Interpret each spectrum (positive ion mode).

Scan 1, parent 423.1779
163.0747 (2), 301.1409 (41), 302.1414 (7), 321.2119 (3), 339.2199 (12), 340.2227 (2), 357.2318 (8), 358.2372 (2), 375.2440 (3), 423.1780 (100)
Likely formula C23H28O6 ([M+Na]+, ion C23H28NaO6+). Likely class: Benzene and substituted derivatives. Elutes at 7.1 min.
Assigned peaks: 423.1780: C23H28NaO6+ precursor | 301.1409: C16H22NaO4+ | 163.0747: C10H11O2+
Ranked candidates for C23H28O6 [M+Na]+: 27% 2-[2-(2-benzoyloxypropoxy)propoxy]propyl benzoate, CC(COC(=O)c1ccccc1)OCC(C)OCC(C)OC(=O)c1ccccc1 | 7% [1-benzoyloxy-2-hydroxy-3-(1-hydroxyethyl)heptyl] benzoate, CCCCC(C(C)O)C(O)C(OC(=O)c1ccccc1)OC(=O)c1ccccc1 | 6% (1-benzoyloxy-3,5-dihydroxy-4,4-dimethylheptyl) benzoate, CCC(O)C(C)(C)C(O)CC(OC(=O)c1ccccc1)OC(=O)c1ccccc1 | 5% 3-[3-(3-benzoyloxypropoxy)propoxy]propyl benzoate, O=C(OCCCOCCCOCCCOC(=O)c1ccccc1)c1ccccc1 | 4% (1-benzoyloxy-4-ethyl-3,5-dihydroxyheptyl) benzoate, CCC(O)C(CC)C(O)CC(OC(=O)c1ccccc1)OC(=O)c1ccccc1 | 51% other

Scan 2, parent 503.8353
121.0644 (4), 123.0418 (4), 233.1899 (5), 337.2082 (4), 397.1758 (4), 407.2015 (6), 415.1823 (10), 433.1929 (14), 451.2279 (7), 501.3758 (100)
Not annotated. Elutes at 7.4 min.

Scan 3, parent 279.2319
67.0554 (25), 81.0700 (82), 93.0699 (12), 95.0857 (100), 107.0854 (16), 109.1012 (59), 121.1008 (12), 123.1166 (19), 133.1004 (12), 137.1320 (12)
Composition C18H31O2+; not identified further. Likely class: Fatty Acyls. Elutes at 7.6 min.
Assigned peaks: 137.1320: C10H17+ | 133.1004: C10H13+ | 123.1166: C9H15+ | 121.1008: C9H13+ | 109.1012: C8H13+ | 107.0854: C8H11+ | 95.0857: C7H11+ | 93.0699: C7H9+ | 81.0700: C6H9+

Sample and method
Source: Homo sapiens
Acquired on: maXis
Preparation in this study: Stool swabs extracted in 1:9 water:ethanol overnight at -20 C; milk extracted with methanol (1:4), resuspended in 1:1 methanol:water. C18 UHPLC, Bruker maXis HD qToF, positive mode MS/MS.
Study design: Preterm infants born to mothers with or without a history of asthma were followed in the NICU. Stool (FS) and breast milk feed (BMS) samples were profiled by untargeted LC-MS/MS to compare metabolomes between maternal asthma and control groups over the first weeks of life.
Clinical group: preterm infant
Method: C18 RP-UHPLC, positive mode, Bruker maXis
Material: infant stool
Study: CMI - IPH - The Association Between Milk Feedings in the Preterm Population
Tags: human, preterm infant, breastmilk, fecal, IPH
